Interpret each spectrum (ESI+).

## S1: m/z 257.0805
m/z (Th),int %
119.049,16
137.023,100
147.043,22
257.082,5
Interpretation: Level 2: isoliquiritigenin | C15H12O4 | [M+H]+ | O=C(C=Cc1ccc(O)cc1)c1ccc(O)cc1O Ambiguous: Liquiritigenin (O=C1CC(c2ccc(O)cc2)Oc2cc(O)ccc21) fits too. Retention 3.7 min.
Peaks: 257.082 = precursor; 147.043 = C9H7O2+; 137.023 = C7H5O3+; 119.049 = C8H7O+

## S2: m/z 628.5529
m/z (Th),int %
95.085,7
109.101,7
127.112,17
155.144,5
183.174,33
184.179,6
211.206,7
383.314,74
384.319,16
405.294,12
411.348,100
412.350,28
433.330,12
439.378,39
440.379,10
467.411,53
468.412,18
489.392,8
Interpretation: [M+NH4]+ of TG 34:0, C37H70O6 (rule-based lipid annotation). Retention 9.3 min.
Peaks: 439.378 = C27H51O4+; 411.348 = C25H47O4+; 383.314 = C23H43O4+; 183.174 = C12H23O+; 127.112 = C8H15O+; 109.101 = C8H13+; 95.085 = C7H11+

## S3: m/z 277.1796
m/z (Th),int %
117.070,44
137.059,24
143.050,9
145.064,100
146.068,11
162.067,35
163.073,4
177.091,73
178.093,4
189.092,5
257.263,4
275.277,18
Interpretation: [M+H-H2O]+, C17H26O4, c1(OC)cc(CCC(=O)CC(O)CCCCC)ccc1O, 6-Gingerol [level 2]. Retention 5.8 min.
Peaks: 177.091 = C11H13O2+; 162.067 = C10H10O2+•; 145.064 = C10H9O+; 137.059 = C8H9O2+; 117.070 = C9H9+

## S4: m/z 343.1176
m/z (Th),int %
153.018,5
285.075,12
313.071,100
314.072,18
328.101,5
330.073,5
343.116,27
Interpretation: [M+H]+ of C19H18O6: 6-Demethoxytangeretin, COc1ccc(-c2cc(=O)c3c(OC)cc(OC)c(OC)c3o2)cc1, or an isomer much like it. Estimated probability 0.92. Retention 5.5 min.
Peaks: 343.116 = precursor; 313.071 = C17H13O6+ (C2H6 lost); 285.075 = C16H13O5+ (C3H6O lost); 153.018 = C7H5O4+
Structure candidates for C19H18O6 [M+H]+, most likely first: 6-Demethoxytangeretin, COc1ccc(-c2cc(=O)c3c(OC)cc(OC)c(OC)c3o2)cc1, p=25%; Scutellarein tetramethyl ether, COc1ccc(-c2cc(=O)c3c(OC)c(OC)c(OC)cc3o2)cc1, p=8%; other, p=67%

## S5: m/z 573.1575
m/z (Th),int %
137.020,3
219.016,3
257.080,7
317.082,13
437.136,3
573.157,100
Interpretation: Ion formula C26H30NaO13+; adduct and structure open. Estimated probability 0.91. Retention 3.8 min.
Peaks: 573.157 = precursor; 317.082 = C11H18NaO9+; 257.080 = C15H13O4+; 137.020 = C5H6NaO3+

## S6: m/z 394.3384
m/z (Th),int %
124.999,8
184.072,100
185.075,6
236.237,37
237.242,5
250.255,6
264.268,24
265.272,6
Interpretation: Unassigned. Retention 8.7 min.

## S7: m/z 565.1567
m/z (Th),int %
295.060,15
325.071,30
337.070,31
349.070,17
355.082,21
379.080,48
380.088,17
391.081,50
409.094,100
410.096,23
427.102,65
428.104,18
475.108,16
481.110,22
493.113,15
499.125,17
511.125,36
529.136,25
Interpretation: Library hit: Isoschaftoside; C26H28O14; [M+H]+; O=c1cc(-c2ccc(O)cc2)oc2c(C3OC(CO)C(O)C(O)C3O)c(O)c(C3OCC(O)C(O)C3O)c(O)c12. Retention 3.5 min.
Peaks: 511.125 = C26H23O11+ (3 H2O lost); 499.125 = C25H23O11+ (CH6O3 lost); 493.113 = C26H21O10+ (H8O4 lost); 481.110 = C25H21O10+ (CH8O4 lost); 475.108 = C19H23O14+ (C7H6 lost); 427.102 = C22H19O9+; 380.088 = C21H16O7+•; 355.082 = C19H15O7+; 337.070 = C19H13O6+; 325.071 = C18H13O6+; 295.060 = C17H11O5+

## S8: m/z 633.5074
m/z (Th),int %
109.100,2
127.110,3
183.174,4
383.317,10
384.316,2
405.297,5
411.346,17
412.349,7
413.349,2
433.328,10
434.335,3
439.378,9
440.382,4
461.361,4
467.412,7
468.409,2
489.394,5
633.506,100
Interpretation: Ion C37H70NaO6+, likely [M+Na]+ of C37H70O6; structure open. Estimated probability 0.99. Retention 8.5 min.
Peaks: 633.506 = precursor; 461.361 = C27H50NaO4+; 439.378 = C27H51O4+; 433.328 = C25H46NaO4+; 411.346 = C25H47O4+; 405.297 = C23H42NaO4+; 383.317 = C23H43O4+; 183.174 = C12H23O+

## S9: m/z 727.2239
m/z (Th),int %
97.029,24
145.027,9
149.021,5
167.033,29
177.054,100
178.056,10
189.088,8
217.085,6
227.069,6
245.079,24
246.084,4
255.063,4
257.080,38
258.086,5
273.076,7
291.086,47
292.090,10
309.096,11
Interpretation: Ion formula C36H39O16+; adduct and structure open. Class: Flavonoids. Estimated probability 0.92. Retention 4.4 min.
Peaks: 309.096 = C15H17O7+; 291.086 = C15H15O6+; 273.076 = C15H13O5+; 257.080 = C15H13O4+; 245.079 = C14H13O4+; 227.069 = C14H11O3+; 217.085 = C13H13O3+; 177.054 = C10H9O3+; 167.033 = C8H7O4+; 97.029 = C5H5O2+

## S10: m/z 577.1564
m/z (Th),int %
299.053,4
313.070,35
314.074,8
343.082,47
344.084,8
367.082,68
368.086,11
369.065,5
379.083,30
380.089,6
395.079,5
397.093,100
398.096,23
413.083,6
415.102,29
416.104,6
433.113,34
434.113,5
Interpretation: Ion formula C27H29O14+; adduct and structure open. Estimated probability 0.99. Retention 4.2 min.
Peaks: 433.113 = C21H21O10+; 415.102 = C21H19O9+; 397.093 = C21H17O8+; 395.079 = C14H19O13+; 369.065 = C12H17O13+; 367.082 = C20H15O7+; 343.082 = C18H15O7+; 313.070 = C17H13O6+; 299.053 = C16H11O6+

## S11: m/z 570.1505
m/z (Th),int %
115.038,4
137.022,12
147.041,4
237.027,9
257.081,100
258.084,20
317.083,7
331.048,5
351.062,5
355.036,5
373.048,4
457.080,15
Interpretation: No confident match or formula. Retention 3.7 min.

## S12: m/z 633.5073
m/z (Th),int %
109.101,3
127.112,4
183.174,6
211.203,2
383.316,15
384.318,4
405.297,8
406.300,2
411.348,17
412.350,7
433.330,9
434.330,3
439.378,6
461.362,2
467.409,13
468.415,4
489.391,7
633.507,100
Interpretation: Ion C37H70NaO6+, likely [M+Na]+ of C37H70O6; structure open. Estimated probability 0.99. Retention 9.5 min.
Peaks: 633.507 = precursor; 489.391 = C29H54NaO4+; 467.409 = C29H55O4+; 439.378 = C27H51O4+; 433.330 = C25H46NaO4+; 411.348 = C25H47O4+; 405.297 = C23H42NaO4+; 383.316 = C23H43O4+; 183.174 = C12H23O+; 127.112 = C8H15O+; 109.101 = C8H13+

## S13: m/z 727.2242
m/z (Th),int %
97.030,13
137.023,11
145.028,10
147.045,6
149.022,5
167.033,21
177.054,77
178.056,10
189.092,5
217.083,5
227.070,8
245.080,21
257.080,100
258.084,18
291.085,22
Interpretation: Ion formula C36H39O16+; adduct and structure open. Estimated probability 0.92. Retention 4.7 min.
Peaks: 291.085 = C15H15O6+; 257.080 = C15H13O4+; 245.080 = C14H13O4+; 227.070 = C14H11O3+; 177.054 = C10H9O3+; 167.033 = C8H7O4+; 149.022 = C8H5O3+; 145.028 = C9H5O2+; 137.023 = C7H5O3+

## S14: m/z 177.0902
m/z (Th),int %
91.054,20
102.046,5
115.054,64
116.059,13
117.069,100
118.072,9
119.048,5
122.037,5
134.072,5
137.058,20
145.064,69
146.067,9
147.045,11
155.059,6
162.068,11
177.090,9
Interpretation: Ion formula C11H13O2+; adduct and structure open. Estimated probability 1.00. Retention 5.7 min.
Peaks: 177.090 = precursor; 162.068 = C10H10O2+•; 145.064 = C10H9O+ (CH4O lost); 119.048 = C8H7O+ (C3H6O lost); 117.069 = C9H9+ (C2H4O2 lost); 115.054 = C9H7+ (C2H6O2 lost); 91.054 = C7H7+ (C4H6O2 lost)

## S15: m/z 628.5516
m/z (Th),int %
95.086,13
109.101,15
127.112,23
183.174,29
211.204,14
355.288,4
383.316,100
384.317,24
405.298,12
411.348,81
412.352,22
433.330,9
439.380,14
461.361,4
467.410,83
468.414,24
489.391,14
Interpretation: Lipid: TG 34:0 (C37H70O6, [M+NH4]+). Retention 9.8 min.
Peaks: 467.410 = C29H55O4+; 411.348 = C25H47O4+; 383.316 = C23H43O4+; 211.204 = C14H27O+; 183.174 = C12H23O+; 127.112 = C8H15O+; 109.101 = C8H13+; 95.086 = C7H11+

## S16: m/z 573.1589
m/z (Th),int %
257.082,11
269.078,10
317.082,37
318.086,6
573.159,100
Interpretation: Ion formula C26H30NaO13+; adduct and structure open. Estimated probability 0.93. Retention 4.3 min.
Peaks: 573.159 = precursor; 317.082 = C11H18NaO9+; 269.078 = C14H14NaO4+
Structure candidates for C26H30O13 [M+Na]+, most likely first: Isoliquiritin apioside, O=C(C=Cc1ccc(OC2OC(CO)C(O)C(O)C2OC2OCC(O)(CO)C2O)cc1)c1ccc(O)cc1O, p=6%; Liquiritin apioside, O=C1CC(c2ccc(OC3OC(CO)C(O)C(O)C3OC3OCC(O)(CO)C3O)cc2)Oc2cc(O)ccc21, p=4%; other, p=90%

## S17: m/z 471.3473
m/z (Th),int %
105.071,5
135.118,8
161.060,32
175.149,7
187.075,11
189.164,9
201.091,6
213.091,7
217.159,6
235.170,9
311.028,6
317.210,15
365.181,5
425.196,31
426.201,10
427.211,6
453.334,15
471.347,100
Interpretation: Ion formula C30H47O4+; adduct and structure open. Estimated probability 1.00. Retention 5.5 min.
Peaks: 471.347 = precursor; 453.334 = C30H45O3+ (H2O lost); 317.210 = C20H29O3+; 235.170 = C15H23O2+; 217.159 = C15H21O+; 213.091 = C14H13O2+; 201.091 = C13H13O2+; 189.164 = C14H21+; 187.075 = C12H11O2+; 161.060 = C10H9O2+
Structure candidates for C30H46O4 [M+H]+, most likely first: enoxolone, CC1(C(=O)O)CCC2(C)CCC3(C)C(=CC(=O)C4C5(C)CCC(O)C(C)(C)C5CCC43C)C2C1, p=28%; Obtusilin, CC1CCC2(C(=O)O)CCC3(C)C(=CC(=O)C4C5(C)CCC(O)C(C)(C)C5CCC43C)C2C1C, p=5%; other, p=67%

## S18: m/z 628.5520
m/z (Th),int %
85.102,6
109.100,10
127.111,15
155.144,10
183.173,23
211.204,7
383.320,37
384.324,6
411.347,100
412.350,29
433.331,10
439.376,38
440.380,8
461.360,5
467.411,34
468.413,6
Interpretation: [M+NH4]+ of TG 34:0, C37H70O6 (rule-based lipid annotation). Retention 8.7 min.
Peaks: 467.411 = C29H55O4+; 439.376 = C27H51O4+; 411.347 = C25H47O4+; 211.204 = C14H27O+; 183.173 = C12H23O+; 155.144 = C10H19O+; 127.111 = C8H15O+; 109.100 = C8H13+; 85.102 = C6H13+

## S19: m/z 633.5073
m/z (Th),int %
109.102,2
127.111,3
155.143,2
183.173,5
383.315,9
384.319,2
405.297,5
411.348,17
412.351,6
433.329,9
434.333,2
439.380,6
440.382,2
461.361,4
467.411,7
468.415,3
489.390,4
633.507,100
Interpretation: Ion C37H70NaO6+, likely [M+Na]+ of C37H70O6; structure open. Estimated probability 0.99. Retention 8.9 min.
Peaks: 633.507 = precursor; 489.390 = C29H54NaO4+; 467.411 = C29H55O4+; 461.361 = C27H50NaO4+; 433.329 = C25H46NaO4+; 411.348 = C25H47O4+; 405.297 = C23H42NaO4+; 383.315 = C23H43O4+; 183.173 = C12H23O+; 155.143 = C10H19O+; 127.111 = C8H15O+

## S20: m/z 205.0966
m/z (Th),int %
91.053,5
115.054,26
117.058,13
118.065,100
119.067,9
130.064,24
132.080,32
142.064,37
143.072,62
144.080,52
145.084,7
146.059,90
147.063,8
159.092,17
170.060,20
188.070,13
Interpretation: Level 2: Tryptophan | C11H12N2O2 | [M+H]+ | NC(Cc1c[nH]c2ccccc12)C(=O)O. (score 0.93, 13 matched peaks). Retention 0.9 min.
Peaks: 188.070 = C11H10NO2+ (NH3 lost); 170.060 = C11H8NO+ (H2O + NH3 lost); 159.092 = C10H11N2+ tryptophan immonium; 146.059 = C9H8NO+ (C2H5NO lost); 144.080 = C10H10N+ (CH3NO2 lost); 143.072 = C10H9N+•; 142.064 = C10H8N+ (CH5NO2 lost); 132.080 = C9H10N+ (C2H3NO2 lost); 130.064 = C9H8N+ indolylmethyl (quinolinium); 118.065 = C8H8N+ (C3H5NO2 lost); 117.058 = C8H7N+•; 115.054 = C9H7+ (C2H6N2O2 lost); 91.053 = C7H7+

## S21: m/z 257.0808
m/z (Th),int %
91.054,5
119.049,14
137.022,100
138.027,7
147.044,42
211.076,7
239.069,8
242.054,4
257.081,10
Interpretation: Ion formula C15H13O4+; adduct and structure open. Estimated probability 1.00. Retention 4.3 min.
Peaks: 257.081 = precursor; 239.069 = C15H11O3+ (H2O lost); 211.076 = C14H11O2+ (CH2O2 lost); 147.044 = C9H7O2+; 137.022 = C7H5O3+; 119.049 = C8H7O+; 91.054 = C7H7+

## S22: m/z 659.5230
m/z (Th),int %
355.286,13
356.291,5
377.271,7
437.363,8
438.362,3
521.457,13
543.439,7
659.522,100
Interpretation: Ion C39H72NaO6+, likely [M+Na]+ of C39H72O6; structure open. Estimated probability 0.98. Retention 10.3 min.
Peaks: 659.522 = precursor; 543.439 = C33H60NaO4+; 521.457 = C33H61O4+; 437.363 = C27H49O4+

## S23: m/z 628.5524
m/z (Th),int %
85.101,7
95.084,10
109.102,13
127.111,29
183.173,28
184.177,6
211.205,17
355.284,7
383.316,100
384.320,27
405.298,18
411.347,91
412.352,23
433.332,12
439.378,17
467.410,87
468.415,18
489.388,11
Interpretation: Level 3: TG 34:0 | C37H70O6 | [M+NH4]+. Retention 9.8 min.
Peaks: 467.410 = C29H55O4+; 439.378 = C27H51O4+; 411.347 = C25H47O4+; 383.316 = C23H43O4+; 355.284 = C21H39O4+; 211.205 = C14H27O+; 183.173 = C12H23O+; 127.111 = C8H15O+; 109.102 = C8H13+; 85.101 = C6H13+

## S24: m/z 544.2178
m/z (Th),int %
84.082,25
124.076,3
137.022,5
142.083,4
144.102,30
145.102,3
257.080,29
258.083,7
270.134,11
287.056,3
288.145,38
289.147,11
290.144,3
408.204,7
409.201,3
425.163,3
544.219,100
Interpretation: Ion C28H34NO10+, likely [M+H]+ of C28H33NO10; structure open. Estimated probability 0.94. Retention 3.9 min.
Peaks: 544.219 = precursor; 409.201 = C25H29O5+; 288.145 = C13H22NO6+; 270.134 = C13H20NO5+; 257.080 = C15H13O4+; 144.102 = C7H14NO2+; 137.022 = C7H5O3+; 124.076 = C7H10NO+

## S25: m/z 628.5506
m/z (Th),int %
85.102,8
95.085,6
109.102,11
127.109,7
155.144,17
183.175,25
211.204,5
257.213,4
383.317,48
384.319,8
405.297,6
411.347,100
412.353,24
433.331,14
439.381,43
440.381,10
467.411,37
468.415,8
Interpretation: [M+NH4]+ of TG 34:0, C37H70O6 (rule-based lipid annotation). Retention 8.7 min.
Peaks: 467.411 = C29H55O4+; 411.347 = C25H47O4+; 211.204 = C14H27O+; 109.102 = C8H13+; 95.085 = C7H11+; 85.102 = C6H13+

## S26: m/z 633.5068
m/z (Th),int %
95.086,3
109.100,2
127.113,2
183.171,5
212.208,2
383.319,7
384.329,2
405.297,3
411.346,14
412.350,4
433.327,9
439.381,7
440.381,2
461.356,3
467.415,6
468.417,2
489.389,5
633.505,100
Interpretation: Ion C37H70NaO6+, likely [M+Na]+ of C37H70O6; structure open. Estimated probability 0.98. Retention 8.1 min.
Peaks: 633.505 = precursor; 489.389 = C29H54NaO4+; 461.356 = C27H50NaO4+; 433.327 = C25H46NaO4+; 411.346 = C25H47O4+; 405.297 = C23H42NaO4+; 109.100 = C8H13+; 95.086 = C7H11+

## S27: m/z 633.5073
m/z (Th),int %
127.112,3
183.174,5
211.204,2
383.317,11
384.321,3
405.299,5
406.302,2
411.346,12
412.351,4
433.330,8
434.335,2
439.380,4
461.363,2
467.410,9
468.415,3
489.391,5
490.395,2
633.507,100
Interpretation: Ion C37H70NaO6+, likely [M+Na]+ of C37H70O6; structure open. Estimated probability 0.99. Retention 9.4 min.
Peaks: 633.507 = precursor; 489.391 = C29H54NaO4+; 467.410 = C29H55O4+; 433.330 = C25H46NaO4+; 411.346 = C25H47O4+; 383.317 = C23H43O4+; 211.204 = C14H27O+; 183.174 = C12H23O+; 127.112 = C8H15O+

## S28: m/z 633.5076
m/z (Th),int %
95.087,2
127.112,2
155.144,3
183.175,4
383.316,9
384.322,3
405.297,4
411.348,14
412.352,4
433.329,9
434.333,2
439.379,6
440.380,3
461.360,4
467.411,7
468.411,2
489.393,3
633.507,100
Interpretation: Ion C37H70NaO6+, likely [M+Na]+ of C37H70O6; structure open. Estimated probability 0.99. Retention 8.9 min.
Peaks: 633.507 = precursor; 489.393 = C29H54NaO4+; 467.411 = C29H55O4+; 461.360 = C27H50NaO4+; 439.379 = C27H51O4+; 433.329 = C25H46NaO4+; 411.348 = C25H47O4+; 405.297 = C23H42NaO4+; 383.316 = C23H43O4+; 183.175 = C12H23O+; 127.112 = C8H15O+

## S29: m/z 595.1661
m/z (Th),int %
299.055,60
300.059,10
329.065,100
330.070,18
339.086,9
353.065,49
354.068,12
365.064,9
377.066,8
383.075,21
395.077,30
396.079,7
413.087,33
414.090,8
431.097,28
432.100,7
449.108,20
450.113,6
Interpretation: Ion formula C27H31O15+; adduct and structure open. Estimated probability 1.00. Retention 3.5 min.
Peaks: 449.108 = C21H21O11+; 431.097 = C21H19O10+; 413.087 = C21H17O9+; 383.075 = C20H15O8+; 353.065 = C19H13O7+; 339.086 = C19H15O6+; 329.065 = C17H13O7+; 299.055 = C16H11O6+

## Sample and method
Source given for the study: food metagenome
MS platform: maXis
Sample: material: beverage; method: C18 reverse phase, positive ESI, maXis Impact HD; extract: ethanol-water
Title: GFOP - Food - Plate1-26;28
